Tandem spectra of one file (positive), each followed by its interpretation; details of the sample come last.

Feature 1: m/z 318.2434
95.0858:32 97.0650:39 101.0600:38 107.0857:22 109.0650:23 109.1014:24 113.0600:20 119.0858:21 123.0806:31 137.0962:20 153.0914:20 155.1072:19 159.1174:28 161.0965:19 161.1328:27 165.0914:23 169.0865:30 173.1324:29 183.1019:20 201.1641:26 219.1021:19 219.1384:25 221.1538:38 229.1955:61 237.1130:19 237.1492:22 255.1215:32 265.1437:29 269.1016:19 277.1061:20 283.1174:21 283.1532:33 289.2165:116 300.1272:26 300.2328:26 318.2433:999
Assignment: The ion is C20H32NO2+. Retention 325 s.
Peaks:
318.2433 C20H32NO2+ precursor
300.2328 C20H30NO+ (loss of H2O)
289.2165 C19H29O2+ (loss of CH3N)
229.1955 C17H25+ (loss of C3H7NO2)
221.1538 C14H21O2+ (loss of C6H11N)
219.1384 C14H19O2+ (loss of C6H13N)
201.1641 C15H21+
173.1324 C13H17+
165.0914 C10H13O2+
161.1328 C12H17+
161.0965 C11H13O+
159.1174 C12H15+
155.1072 C9H15O2+
153.0914 C9H13O2+
137.0962 C9H13O+
119.0858 C9H11+
113.0600 C6H9O2+
109.1014 C8H13+
109.0650 C7H9O+
107.0857 C8H11+
101.0600 C5H9O2+
97.0650 C6H9O+
95.0858 C7H11+

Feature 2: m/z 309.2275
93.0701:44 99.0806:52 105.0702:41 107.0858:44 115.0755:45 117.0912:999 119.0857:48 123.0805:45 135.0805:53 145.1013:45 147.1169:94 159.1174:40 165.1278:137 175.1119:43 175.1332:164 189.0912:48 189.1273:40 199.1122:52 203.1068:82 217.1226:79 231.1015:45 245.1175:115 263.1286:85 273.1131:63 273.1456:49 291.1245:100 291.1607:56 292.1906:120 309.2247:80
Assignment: Ion C15H33O6+, likely [M+H]+ of C15H32O6; structure open. Likely class: Organooxygen compounds. Retention 327 s.
Peaks:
309.2247 C15H33O6+ precursor
175.1332 C9H19O3+
165.1278 C11H17O+
159.1174 C12H15+
147.1169 C11H15+
145.1013 C11H13+
135.0805 C9H11O+
119.0857 C9H11+
117.0912 C6H13O2+
115.0755 C6H11O2+
107.0858 C8H11+
105.0702 C8H9+
99.0806 C6H11O+
93.0701 C7H9+

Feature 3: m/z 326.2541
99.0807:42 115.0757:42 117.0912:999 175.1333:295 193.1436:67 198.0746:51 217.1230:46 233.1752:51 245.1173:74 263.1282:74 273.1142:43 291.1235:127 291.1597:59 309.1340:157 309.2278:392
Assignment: Ion C15H36NO6+, likely [M+NH4]+ of C15H32O6; structure open. Likely class: Organooxygen compounds. Retention 329 s.
Peaks:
309.2278 C15H33O6+ (loss of NH3)
233.1752 C12H25O4+ (loss of C3H11NO2)
193.1436 C9H21O4+
175.1333 C9H19O3+
117.0912 C6H13O2+
115.0757 C6H11O2+
99.0807 C6H11O+

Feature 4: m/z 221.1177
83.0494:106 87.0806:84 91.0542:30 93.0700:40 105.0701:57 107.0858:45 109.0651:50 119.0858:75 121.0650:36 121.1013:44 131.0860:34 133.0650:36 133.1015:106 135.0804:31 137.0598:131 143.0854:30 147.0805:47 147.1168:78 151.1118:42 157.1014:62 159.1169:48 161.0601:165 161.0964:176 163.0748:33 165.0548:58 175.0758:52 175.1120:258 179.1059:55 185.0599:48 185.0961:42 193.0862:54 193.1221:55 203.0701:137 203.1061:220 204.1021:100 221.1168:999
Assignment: The ion is C13H17O3+. Retention 331 s.
Peaks:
221.1168 C13H17O3+ precursor
203.1061 C13H15O2+ (loss of H2O)
193.1221 C12H17O2+ (loss of CO)
193.0862 C11H13O3+ (loss of C2H4)
185.0961 C13H13O+ (loss of 2 H2O)
175.1120 C12H15O+ (loss of CH2O2)
175.0758 C11H11O2+ (loss of C2H6O)
165.0548 C9H9O3+ (loss of C4H8)
163.0748 C10H11O2+ (loss of C3H6O)
161.0964 C11H13O+ (loss of C2H4O2)
161.0601 C10H9O2+ (loss of C3H8O)
159.1169 C12H15+ (loss of CH2O3)
157.1014 C12H13+ (loss of CH2O2 + H2O)
151.1118 C10H15O+ (loss of C3H2O2)
147.1168 C11H15+ (loss of C2H2O3)
147.0805 C10H11O+ (loss of C3H6O2)
143.0854 C11H11+ (loss of C2H6O3)
137.0598 C8H9O2+ (loss of C5H8O)
135.0804 C9H11O+ (loss of C4H6O2)
133.1015 C10H13+ (loss of C3H4O3)
133.0650 C9H9O+ (loss of C4H8O2)
131.0860 C10H11+ (loss of C3H6O3)
121.1013 C9H13+
121.0650 C8H9O+
119.0858 C9H11+
109.0651 C7H9O+
107.0858 C8H11+
105.0701 C8H9+
93.0700 C7H9+
91.0542 C7H7+
87.0806 C5H11O+
83.0494 C5H7O+

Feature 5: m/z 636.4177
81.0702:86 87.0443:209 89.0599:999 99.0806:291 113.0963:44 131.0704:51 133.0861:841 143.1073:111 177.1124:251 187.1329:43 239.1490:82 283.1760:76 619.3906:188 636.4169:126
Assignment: Ion C28H62NO14+, likely [M+NH4]+ of C28H58O14; structure open. Retention 331 s.
Peaks:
636.4169 C28H62NO14+ precursor
619.3906 C28H59O14+ (loss of NH3)
283.1760 C12H27O7+
239.1490 C10H23O6+
187.1329 C10H19O3+
177.1124 C8H17O4+
143.1073 C8H15O2+
133.0861 C6H13O3+
131.0704 C6H11O3+
113.0963 C7H13O+
99.0806 C6H11O+
89.0599 C4H9O2+
87.0443 C4H7O2+
81.0702 C6H9+

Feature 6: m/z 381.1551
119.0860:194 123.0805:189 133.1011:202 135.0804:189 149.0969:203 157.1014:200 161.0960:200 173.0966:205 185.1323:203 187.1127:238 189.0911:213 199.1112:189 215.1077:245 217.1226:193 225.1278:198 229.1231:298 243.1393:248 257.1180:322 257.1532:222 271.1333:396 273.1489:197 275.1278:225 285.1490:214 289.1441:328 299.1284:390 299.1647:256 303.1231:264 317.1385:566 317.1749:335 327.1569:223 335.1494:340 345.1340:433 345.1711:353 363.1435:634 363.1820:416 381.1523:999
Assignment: Not annotated. Retention 332 s.

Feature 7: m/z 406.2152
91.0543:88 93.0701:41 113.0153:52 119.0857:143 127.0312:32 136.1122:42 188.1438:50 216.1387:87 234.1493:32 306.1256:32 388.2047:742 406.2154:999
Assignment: Ion C23H33ClNO3+, likely [M+H]+ of C23H32ClNO3; structure open. Retention 333 s.
Peaks:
406.2154 C23H33ClNO3+ precursor
388.2047 C23H31ClNO2+ (loss of H2O)
306.1256 C17H21ClNO2+
234.1493 C14H20NO2+
216.1387 C14H18NO+
188.1438 C13H18N+
136.1122 C9H14N+
127.0312 C7H8Cl+
119.0857 C9H11+
113.0153 C6H6Cl+
93.0701 C7H9+
91.0543 C7H7+
Possible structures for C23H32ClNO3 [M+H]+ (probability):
halichlorine, CC1C=CC(O)C=C(Cl)CCOC(=O)C2=CCC3CCCC4(CCCC14)N3C2: 0.19
other: 0.81

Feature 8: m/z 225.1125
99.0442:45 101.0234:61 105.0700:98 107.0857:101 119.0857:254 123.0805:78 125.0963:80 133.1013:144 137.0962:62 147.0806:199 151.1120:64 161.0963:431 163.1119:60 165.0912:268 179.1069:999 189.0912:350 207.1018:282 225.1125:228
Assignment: The ion is C12H17O4+. Retention 334 s.
Peaks:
225.1125 C12H17O4+ precursor
207.1018 C12H15O3+ (loss of H2O)
189.0912 C12H13O2+ (loss of 2 H2O)
179.1069 C11H15O2+ (loss of CH2O2)
165.0912 C10H13O2+ (loss of C2H4O2)
163.1119 C11H15O+ (loss of CH2O3)
161.0963 C11H13O+ (loss of CH2O2 + H2O)
151.1120 C10H15O+ (loss of C2H2O3)
147.0806 C10H11O+ (loss of C2H6O3)
137.0962 C9H13O+ (loss of C3H4O3)
133.1013 C10H13+ (loss of C2H4O4)
125.0963 C8H13O+
119.0857 C9H11+
107.0857 C8H11+
105.0700 C8H9+
101.0234 C4H5O3+
99.0442 C5H7O2+

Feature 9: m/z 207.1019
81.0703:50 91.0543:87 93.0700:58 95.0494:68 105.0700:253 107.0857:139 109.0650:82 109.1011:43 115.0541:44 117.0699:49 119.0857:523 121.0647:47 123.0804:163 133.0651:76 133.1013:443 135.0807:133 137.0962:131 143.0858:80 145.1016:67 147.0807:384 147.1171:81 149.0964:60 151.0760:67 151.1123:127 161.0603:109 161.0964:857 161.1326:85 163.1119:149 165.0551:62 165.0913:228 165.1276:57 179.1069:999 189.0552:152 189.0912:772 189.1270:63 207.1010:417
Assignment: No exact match. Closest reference: Terrecyclic Acid, C=C1C(=O)CC2C3CCC(C(=O)O)C12CC3(C)C ([M+H]+ 249.1485), shifted by -42.0470 (-C3H6). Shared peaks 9, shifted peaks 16. So [M+H]+ of C12H14O3. The formula is firmer than the structure. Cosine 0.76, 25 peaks. Possibly an in-source product of scan 8. Retention 335 s.
Peaks:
207.1010 C12H15O3+ precursor
189.0912 C12H13O2+ (loss of H2O)
179.1069 C11H15O2+ (loss of CO)
165.0913 C10H13O2+ (loss of C2H2O)
161.0964 C11H13O+ (loss of CH2O2)
151.0760 C9H11O2+ (loss of C3H4O)
147.0807 C10H11O+ (loss of C2H4O2)
145.1016 C11H13+ (loss of CH2O3)
143.0858 C11H11+ (loss of CH2O2 + H2O)
135.0807 C9H11O+ (loss of C3H4O2)
133.1013 C10H13+ (loss of C2H2O3)
133.0651 C9H9O+ (loss of C3H6O2)
119.0857 C9H11+ (loss of C3H4O3)
117.0699 C9H9+ (loss of C3H6O3)
115.0541 C9H7+ (loss of C3H8O3)
109.0650 C7H9O+ (loss of C5H6O2)
107.0857 C8H11+
105.0700 C8H9+
93.0700 C7H9+
91.0543 C7H7+

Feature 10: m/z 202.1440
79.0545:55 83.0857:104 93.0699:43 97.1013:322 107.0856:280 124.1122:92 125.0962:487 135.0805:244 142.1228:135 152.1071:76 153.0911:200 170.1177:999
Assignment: The ion is C10H20NO3+. Likely class: Fatty Acyls. Retention 335 s.
Peaks:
170.1177 C9H16NO2+ (loss of CH4O)
153.0911 C9H13O2+ (loss of CH7NO)
152.1071 C9H14NO+ (loss of CH6O2)
142.1228 C8H16NO+ (loss of C2H4O2)
135.0805 C9H11O+ (loss of CH9NO2)
125.0962 C8H13O+ (loss of C2H7NO2)
124.1122 C8H14N+ (loss of C2H6O3)
107.0856 C8H11+ (loss of C2H9NO3)
97.1013 C7H13+
93.0699 C7H9+
83.0857 C6H11+
79.0545 C6H7+

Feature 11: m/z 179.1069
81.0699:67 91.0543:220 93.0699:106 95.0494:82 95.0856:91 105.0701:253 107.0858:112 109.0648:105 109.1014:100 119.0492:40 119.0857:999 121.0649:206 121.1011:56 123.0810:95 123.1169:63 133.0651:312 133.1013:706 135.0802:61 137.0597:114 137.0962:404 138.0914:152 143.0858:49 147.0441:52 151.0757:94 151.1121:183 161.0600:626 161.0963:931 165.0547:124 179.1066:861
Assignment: The ion is C11H15O2+. Retention 336 s.
Peaks:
179.1066 C11H15O2+ precursor
161.0963 C11H13O+ (loss of H2O)
151.1121 C10H15O+ (loss of CO)
151.0757 C9H11O2+ (loss of C2H4)
143.0858 C11H11+ (loss of 2 H2O)
137.0962 C9H13O+ (loss of C2H2O)
137.0597 C8H9O2+ (loss of C3H6)
135.0802 C9H11O+ (loss of C2H4O)
133.1013 C10H13+ (loss of CH2O2)
133.0651 C9H9O+ (loss of C2H6O)
123.1169 C9H15+ (loss of C2O2)
121.1011 C9H13+ (loss of C2H2O2)
121.0649 C8H9O+ (loss of C3H6O)
119.0857 C9H11+ (loss of C2H4O2)
119.0492 C8H7O+ (loss of C3H8O)
109.1014 C8H13+ (loss of C3H2O2)
109.0648 C7H9O+ (loss of C4H6O)
107.0858 C8H11+ (loss of C3H4O2)
105.0701 C8H9+ (loss of C3H6O2)
95.0856 C7H11+ (loss of C4H4O2)
95.0494 C6H7O+ (loss of C5H8O)
93.0699 C7H9+ (loss of C4H6O2)
91.0543 C7H7+ (loss of C4H8O2)
81.0699 C6H9+ (loss of C5H6O2)

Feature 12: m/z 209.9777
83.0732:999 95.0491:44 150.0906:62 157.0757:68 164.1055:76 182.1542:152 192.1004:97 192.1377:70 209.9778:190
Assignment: No annotation. Retention 341 s.

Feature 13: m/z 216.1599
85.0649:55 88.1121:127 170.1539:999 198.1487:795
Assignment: Ion C11H22NO3+, likely [M+H]+ of C11H21NO3; structure open. Likely class: Fatty Acyls. Retention 341 s.
Peaks:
198.1487 C11H20NO2+ (loss of H2O)
170.1539 C10H20NO+ (loss of CH2O2)
88.1121 C5H14N+
85.0649 C5H9O+
Possible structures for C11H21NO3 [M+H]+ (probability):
6-oxo-6-(pentylamino)hexanoic acid, CCCCCNC(=O)CCCCC(=O)O: 0.39
6-(3-methylbutylamino)-6-oxohexanoic acid, CC(C)CCNC(=O)CCCCC(=O)O: 0.19
6-(2-methylbutylamino)-6-oxohexanoic acid, CCC(C)CNC(=O)CCCCC(=O)O: 0.09
other: 0.33

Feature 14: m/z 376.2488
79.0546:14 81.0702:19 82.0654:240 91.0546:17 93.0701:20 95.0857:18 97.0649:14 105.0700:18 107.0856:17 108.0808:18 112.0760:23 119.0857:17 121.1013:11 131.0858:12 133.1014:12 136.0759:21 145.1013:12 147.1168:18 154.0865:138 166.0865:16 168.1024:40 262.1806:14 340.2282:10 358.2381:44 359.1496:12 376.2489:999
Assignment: The ion is C22H34NO4+. Retention 342 s.
Peaks:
376.2489 C22H34NO4+ precursor
358.2381 C22H32NO3+ (loss of H2O)
340.2282 C22H30NO2+ (loss of 2 H2O)
262.1806 C16H24NO2+
168.1024 C9H14NO2+
166.0865 C9H12NO2+
154.0865 C8H12NO2+
147.1168 C11H15+
145.1013 C11H13+
136.0759 C8H10NO+
133.1014 C10H13+
131.0858 C10H11+
121.1013 C9H13+
119.0857 C9H11+
112.0760 C6H10NO+
108.0808 C7H10N+
107.0856 C8H11+
105.0700 C8H9+
97.0649 C6H9O+
95.0857 C7H11+
93.0701 C7H9+
91.0546 C7H7+
82.0654 C5H8N+
81.0702 C6H9+
79.0546 C6H7+

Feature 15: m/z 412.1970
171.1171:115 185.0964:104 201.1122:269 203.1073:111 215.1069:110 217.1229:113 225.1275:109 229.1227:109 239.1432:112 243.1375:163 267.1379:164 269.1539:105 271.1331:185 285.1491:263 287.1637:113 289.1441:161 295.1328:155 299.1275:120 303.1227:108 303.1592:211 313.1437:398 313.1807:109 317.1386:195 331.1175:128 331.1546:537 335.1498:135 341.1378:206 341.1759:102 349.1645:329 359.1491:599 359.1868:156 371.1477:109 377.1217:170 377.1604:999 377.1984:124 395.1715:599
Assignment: Ion C20H30NO8+, likely [M+NH4]+ of C20H26O8; structure open. Retention 344 s.
Peaks:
395.1715 C20H27O8+ (loss of NH3)
377.1604 C20H25O7+ (loss of H2O + NH3)
359.1491 C20H23O6+ (loss of 2 H2O + NH3)
349.1645 C19H25O6+ (loss of CH5NO2)
341.1378 C20H21O5+ (loss of H9NO3)
335.1498 C18H23O6+ (loss of C2H7NO2)
331.1546 C19H23O5+ (loss of CH7NO3)
331.1175 C18H19O6+ (loss of C2H11NO2)
317.1386 C18H21O5+ (loss of C2H9NO3)
313.1437 C19H21O4+ (loss of CH9NO4)
303.1592 C18H23O4+
303.1227 C17H19O5+
299.1275 C18H19O4+
295.1328 C19H19O3+
289.1441 C17H21O4+
287.1637 C18H23O3+
285.1491 C18H21O3+
271.1331 C17H19O3+
269.1539 C18H21O2+
267.1379 C18H19O2+
243.1375 C16H19O2+
239.1432 C17H19O+
229.1227 C15H17O2+
225.1275 C16H17O+
217.1229 C14H17O2+
215.1069 C14H15O2+
203.1073 C13H15O2+
201.1122 C10H17O4+
185.0964 C13H13O+
171.1171 C13H15+

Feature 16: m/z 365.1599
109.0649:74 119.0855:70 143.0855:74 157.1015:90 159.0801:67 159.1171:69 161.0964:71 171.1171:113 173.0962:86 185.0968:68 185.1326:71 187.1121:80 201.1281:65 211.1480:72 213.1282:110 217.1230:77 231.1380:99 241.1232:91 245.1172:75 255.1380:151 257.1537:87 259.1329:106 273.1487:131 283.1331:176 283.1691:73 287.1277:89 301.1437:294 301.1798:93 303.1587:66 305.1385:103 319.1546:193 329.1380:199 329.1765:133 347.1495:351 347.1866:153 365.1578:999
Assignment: Ion C19H25O7+, likely [M+H]+ of C19H24O7; structure open. Retention 346 s.
Peaks:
365.1578 C19H25O7+ precursor
347.1495 C19H23O6+ (loss of H2O)
329.1380 C19H21O5+ (loss of 2 H2O)
319.1546 C18H23O5+ (loss of CH2O2)
305.1385 C17H21O5+ (loss of C2H4O2)
303.1587 C18H23O4+ (loss of CH2O3)
301.1437 C18H21O4+ (loss of CH2O2 + H2O)
287.1277 C17H19O4+ (loss of C2H6O3)
283.1331 C18H19O3+ (loss of CH6O4)
273.1487 C17H21O3+ (loss of C2H4O4)
259.1329 C16H19O3+
257.1537 C17H21O2+
255.1380 C17H19O2+
245.1172 C15H17O3+
241.1232 C16H17O2+
231.1380 C15H19O2+
217.1230 C14H17O2+
213.1282 C15H17O+
211.1480 C16H19+
201.1281 C14H17O+
187.1121 C13H15O+
185.1326 C14H17+
185.0968 C13H13O+
173.0962 C12H13O+
171.1171 C13H15+
161.0964 C11H13O+
159.1171 C12H15+
159.0801 C11H11O+
157.1015 C12H13+
143.0855 C11H11+
119.0855 C9H11+
109.0649 C7H9O+

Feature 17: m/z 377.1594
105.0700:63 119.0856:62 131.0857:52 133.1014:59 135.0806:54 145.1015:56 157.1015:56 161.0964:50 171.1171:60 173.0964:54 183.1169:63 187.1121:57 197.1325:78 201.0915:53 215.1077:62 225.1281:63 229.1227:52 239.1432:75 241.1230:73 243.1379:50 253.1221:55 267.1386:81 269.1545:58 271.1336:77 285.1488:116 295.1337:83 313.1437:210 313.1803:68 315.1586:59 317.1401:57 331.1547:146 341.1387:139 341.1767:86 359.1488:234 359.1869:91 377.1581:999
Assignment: The ion is C20H25O7+. Retention 346 s.
Peaks:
377.1581 C20H25O7+ precursor
359.1488 C20H23O6+ (loss of H2O)
341.1387 C20H21O5+ (loss of 2 H2O)
331.1547 C19H23O5+ (loss of CH2O2)
315.1586 C19H23O4+ (loss of CH2O3)
313.1437 C19H21O4+ (loss of CH2O2 + H2O)
295.1337 C19H19O3+ (loss of CH6O4)
285.1488 C18H21O3+ (loss of C2H4O4)
271.1336 C17H19O3+
269.1545 C18H21O2+
267.1386 C18H19O2+
253.1221 C17H17O2+
243.1379 C16H19O2+
241.1230 C16H17O2+
239.1432 C17H19O+
229.1227 C15H17O2+
225.1281 C16H17O+
215.1077 C14H15O2+
201.0915 C13H13O2+
197.1325 C15H17+
187.1121 C13H15O+
183.1169 C14H15+
173.0964 C12H13O+
171.1171 C13H15+
161.0964 C11H13O+
157.1015 C12H13+
145.1015 C11H13+
135.0806 C9H11O+
133.1014 C10H13+
131.0857 C10H11+
119.0856 C9H11+
105.0700 C8H9+

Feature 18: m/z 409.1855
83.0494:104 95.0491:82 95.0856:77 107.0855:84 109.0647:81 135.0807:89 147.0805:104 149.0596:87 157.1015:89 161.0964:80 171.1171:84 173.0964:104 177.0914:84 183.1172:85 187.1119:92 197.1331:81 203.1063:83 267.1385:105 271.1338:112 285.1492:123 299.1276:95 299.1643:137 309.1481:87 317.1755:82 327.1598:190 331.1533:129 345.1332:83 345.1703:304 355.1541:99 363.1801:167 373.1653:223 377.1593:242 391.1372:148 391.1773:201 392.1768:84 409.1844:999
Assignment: Tentative composition C21H29O8+. Retention 346 s.
Peaks:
409.1844 C21H29O8+ precursor
377.1593 C20H25O7+ (loss of CH4O)
373.1653 C21H25O6+ (loss of 2 H2O)
363.1801 C20H27O6+ (loss of CH2O2)
355.1541 C21H23O5+ (loss of 3 H2O)
345.1703 C20H25O5+ (loss of CH2O2 + H2O)
345.1332 C19H21O6+ (loss of C2H8O2)
327.1598 C20H23O4+ (loss of CH6O4)
317.1755 C19H25O4+ (loss of C2H4O4)
309.1481 C20H21O3+
299.1643 C19H23O3+
299.1276 C18H19O4+
285.1492 C18H21O3+
271.1338 C17H19O3+
267.1385 C18H19O2+
203.1063 C13H15O2+
197.1331 C15H17+
187.1119 C13H15O+
183.1172 C14H15+
177.0914 C11H13O2+
173.0964 C12H13O+
171.1171 C13H15+
161.0964 C11H13O+
157.1015 C12H13+
149.0596 C9H9O2+
147.0805 C10H11O+
135.0807 C9H11O+
109.0647 C7H9O+
107.0855 C8H11+
95.0856 C7H11+
95.0491 C6H7O+
83.0494 C5H7O+

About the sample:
Source given for the study: environmental samples
Instrument: Q Exactive
Study design: Marine dissolved organic matter was extracted from seawater at Ocean Station Papa during the EXPORTS 2018 cruise. Dark bioassay incubations were sampled at initial and stationary phases to track changes in organic matter composition and bacterioplankton. The design compares initial and final time points within incubation experiments.
Setting: dark incubation experiment
Material: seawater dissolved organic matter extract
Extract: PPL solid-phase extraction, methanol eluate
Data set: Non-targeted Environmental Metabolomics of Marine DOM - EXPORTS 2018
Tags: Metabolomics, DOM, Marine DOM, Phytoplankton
